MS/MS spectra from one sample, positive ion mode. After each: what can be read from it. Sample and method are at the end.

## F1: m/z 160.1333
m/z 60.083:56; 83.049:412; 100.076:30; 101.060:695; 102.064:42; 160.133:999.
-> Composition C8H18NO2+; not identified further. Estimated probability 1.00. RT 14 s.
Peak formulas, by exact mass: 83.049 C5H7O+ loss of C3H11NO; 100.076 C5H10NO+ loss of C3H8O; 101.060 C5H9O2+ loss of C3H9N; 160.133 C8H18NO2+ precursor

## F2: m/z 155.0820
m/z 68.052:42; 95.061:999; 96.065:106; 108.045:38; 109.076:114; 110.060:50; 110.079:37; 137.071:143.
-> Likely formula C7H10N2O2 ([M+H]+, ion C7H11N2O2+). Estimated probability 0.98. RT 20 s.
Ranked candidates for C7H10N2O2 [M+H]+: 3-(1-methylimidazol-4-yl)propanoic acid, Cn1cnc(CCC(=O)O)c1 (23%); other (77%)
Peak formulas, by exact mass: 95.061 C5H7N2+ loss of C2H4O2; 109.076 C6H9N2+ loss of CH2O2; 110.060 C6H8NO+ loss of CH3NO; 137.071 C7H9N2O+ loss of H2O

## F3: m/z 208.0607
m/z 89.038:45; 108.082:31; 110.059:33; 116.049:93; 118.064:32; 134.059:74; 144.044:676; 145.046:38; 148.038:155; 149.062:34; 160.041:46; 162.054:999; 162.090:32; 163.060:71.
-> Likely formula C10H9NO4 ([M+H]+, ion C10H10NO4+). Likely class: Indoles and derivatives. Estimated probability 0.98. RT 59 s.
Ranked candidates for C10H9NO4 [M+H]+: 2-(7-hydroxy-2-oxo-1,3-dihydroindol-3-yl)acetic acid, O=C(O)CC1C(=O)Nc2c(O)cccc21 (14%); 2-(6-hydroxy-2-oxo-1,3-dihydroindol-3-yl)acetic acid, O=C(O)CC1C(=O)Nc2cc(O)ccc21 (5%); 2-(5-hydroxy-2-oxo-1,3-dihydroindol-3-yl)acetic acid, O=C(O)CC1C(=O)Nc2ccc(O)cc21 (in silico) (3%); other (78%)
Peak formulas, by exact mass: 89.038 C7H5+ loss of C3H5NO4; 116.049 C8H6N+ loss of C2H4O4; 144.044 C9H6NO+ loss of CH2O2 + H2O; 162.054 C9H8NO2+ loss of CH2O2

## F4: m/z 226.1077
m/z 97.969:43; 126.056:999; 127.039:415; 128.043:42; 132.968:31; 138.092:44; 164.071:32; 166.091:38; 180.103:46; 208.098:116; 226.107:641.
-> Likely formula C11H15NO4 ([M+H]+, ion C11H16NO4+). Estimated probability 0.94. RT 73 s.
Ranked candidates for C11H15NO4 [M+H]+: 5-(3-hydroxy-2-methyl-4-oxo-1-pyridinyl)pentanoic acid, Cc1c(O)c(=O)ccn1CCCCC(=O)O (22%); other (78%)
Peak formulas, by exact mass: 126.056 C6H8NO2+ loss of C5H8O2; 127.039 C6H7O3+ loss of C5H9NO; 138.092 C8H12NO+ loss of C3H4O3; 180.103 C10H14NO2+ loss of CH2O2; 208.098 C11H14NO3+ loss of H2O; 226.107 C11H16NO4+ precursor

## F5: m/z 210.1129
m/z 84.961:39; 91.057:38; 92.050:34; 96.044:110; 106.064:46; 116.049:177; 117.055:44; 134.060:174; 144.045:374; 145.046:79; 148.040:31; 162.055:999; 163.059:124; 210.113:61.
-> Composition C11H16NO3+; not identified further. Estimated probability 0.99. RT 131 s.
Peak formulas, by exact mass: 96.044 C5H6NO+ loss of C6H10O2; 116.049 C8H6N+ loss of C3H10O3; 134.060 C8H8NO+ loss of C3H8O2; 144.045 C9H6NO+ loss of C2H10O2; 162.055 C9H8NO2+ loss of C2H8O; 210.113 C11H16NO3+ precursor

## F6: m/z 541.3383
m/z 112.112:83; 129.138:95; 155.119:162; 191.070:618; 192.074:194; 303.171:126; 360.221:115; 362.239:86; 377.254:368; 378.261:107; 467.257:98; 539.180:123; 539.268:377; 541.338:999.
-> Likely formula C30H44N4O5 ([M+H]+, ion C30H45N4O5+). Estimated probability 0.92. RT 147 s.
Peak formulas, by exact mass: 112.112 C7H14N+; 129.138 C7H17N2+; 155.119 C8H15N2O+; 191.070 C11H11O3+; 303.171 C17H23N2O3+; 377.254 C20H33N4O3+ loss of C10H12O2; 541.338 C30H45N4O5+ precursor

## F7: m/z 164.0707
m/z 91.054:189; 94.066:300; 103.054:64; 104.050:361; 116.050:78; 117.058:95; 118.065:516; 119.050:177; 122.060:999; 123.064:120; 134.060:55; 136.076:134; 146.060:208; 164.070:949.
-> Likely formula C9H9NO2 ([M+H]+, ion C9H10NO2+). Estimated probability 0.96. RT 153 s.
Ranked candidates for C9H9NO2 [M+H]+: O=C1CCc2cccc(O)c2N1 (25%); 5-hydroxy-3,4-dihydro-2(1h)-quinolinone, O=C1CCc2c(O)cccc2N1 (11%); O=C1CCc2cc(O)ccc2N1 (6%); other (58%)
Peak formulas, by exact mass: 91.054 C7H7+ loss of C2H3NO2; 103.054 C8H7+ loss of CH3NO2; 104.050 C7H6N+ loss of C2H4O2; 116.050 C8H6N+ loss of CH4O2; 118.065 C8H8N+ loss of CH2O2; 119.050 C8H7O+ loss of CH3NO; 122.060 C7H8NO+ loss of C2H2O; 134.060 C8H8NO+ loss of CH2O; 136.076 C8H10NO+ loss of CO; 146.060 C9H8NO+ loss of H2O; 164.070 C9H10NO2+ precursor

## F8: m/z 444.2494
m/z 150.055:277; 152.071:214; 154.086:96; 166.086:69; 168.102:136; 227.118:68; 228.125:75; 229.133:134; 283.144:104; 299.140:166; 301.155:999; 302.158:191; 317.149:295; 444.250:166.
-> Tentative composition C24H34N3O5+. Estimated probability 0.76. RT 165 s.
Peak formulas, by exact mass: 150.055 C8H8NO2+; 152.071 C8H10NO2+; 154.086 C8H12NO2+; 166.086 C9H12NO2+; 168.102 C9H14NO2+; 227.118 C14H15N2O+; 229.133 C14H17N2O+; 283.144 C17H19N2O2+ loss of C7H15NO3; 299.140 C17H19N2O3+ loss of C7H15NO2; 301.155 C17H21N2O3+ loss of C7H13NO2; 317.149 C17H21N2O4+ loss of C7H13NO; 444.250 C24H34N3O5+ precursor

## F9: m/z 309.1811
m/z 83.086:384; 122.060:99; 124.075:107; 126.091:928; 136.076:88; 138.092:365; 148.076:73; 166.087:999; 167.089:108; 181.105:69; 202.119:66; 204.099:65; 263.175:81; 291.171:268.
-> Formula only (level 4): C16H24N2O4, [M+H]+. RT 165 s.
Peak formulas, by exact mass: 83.086 C6H11+; 122.060 C7H8NO+ loss of C9H17NO3; 124.075 C7H10NO+ loss of C9H15NO3; 126.091 C7H12NO+ loss of C9H13NO3; 136.076 C8H10NO+ loss of C8H15NO3; 138.092 C8H12NO+ loss of C8H13NO3; 148.076 C9H10NO+ loss of C7H15NO3; 166.087 C9H12NO2+ loss of C7H13NO2; 263.175 C15H23N2O2+ loss of CH2O2; 291.171 C16H23N2O3+ loss of H2O

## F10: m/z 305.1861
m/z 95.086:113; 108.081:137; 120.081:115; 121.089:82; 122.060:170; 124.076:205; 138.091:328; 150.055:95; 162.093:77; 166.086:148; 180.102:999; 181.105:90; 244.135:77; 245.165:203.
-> Composition C17H25N2O3+; not identified further. Estimated probability 0.98. RT 168 s.
Peak formulas, by exact mass: 95.086 C7H11+; 108.081 C7H10N+ loss of C10H15NO3; 120.081 C8H10N+ loss of C9H15NO3; 122.060 C7H8NO+ loss of C10H17NO2; 124.076 C7H10NO+ loss of C10H15NO2; 138.091 C8H12NO+ loss of C9H13NO2; 150.055 C8H8NO2+ loss of C9H17NO; 166.086 C9H12NO2+ loss of C8H13NO; 180.102 C10H14NO2+ loss of C7H11NO; 245.165 C15H21N2O+ loss of C2H4O2

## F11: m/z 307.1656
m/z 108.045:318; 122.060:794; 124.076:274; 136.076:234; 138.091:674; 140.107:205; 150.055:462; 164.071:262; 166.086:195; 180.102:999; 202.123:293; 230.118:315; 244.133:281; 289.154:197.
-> Composition C16H23N2O4+; not identified further. Estimated probability 0.96. RT 169 s.
Peak formulas, by exact mass: 108.045 C6H6NO+ loss of C10H17NO3; 122.060 C7H8NO+ loss of C9H15NO3; 124.076 C7H10NO+ loss of C9H13NO3; 136.076 C8H10NO+ loss of C8H13NO3; 138.091 C8H12NO+ loss of C8H11NO3; 140.107 C8H14NO+ loss of C8H9NO3; 150.055 C8H8NO2+ loss of C8H15NO2; 164.071 C9H10NO2+ loss of C7H13NO2; 166.086 C9H12NO2+ loss of C7H11NO2; 180.102 C10H14NO2+ loss of C6H9NO2; 202.123 C13H16NO+ loss of C3H7NO3; 230.118 C14H16NO2+ loss of C2H7NO2; 244.133 C15H18NO2+ loss of CH5NO2

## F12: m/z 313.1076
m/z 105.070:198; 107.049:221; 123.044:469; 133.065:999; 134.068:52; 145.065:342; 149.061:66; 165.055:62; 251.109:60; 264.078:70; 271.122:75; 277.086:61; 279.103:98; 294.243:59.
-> Composition C18H17O5+; not identified further. Estimated probability 0.99. RT 172 s.
Peak formulas, by exact mass: 105.070 C8H9+; 107.049 C7H7O+; 123.044 C7H7O2+ loss of C11H10O3; 133.065 C9H9O+ loss of C9H8O4; 145.065 C10H9O+ loss of C8H8O4; 149.061 C9H9O2+ loss of C9H8O3; 165.055 C9H9O3+ loss of C9H8O2; 277.086 C18H13O3+ loss of 2 H2O
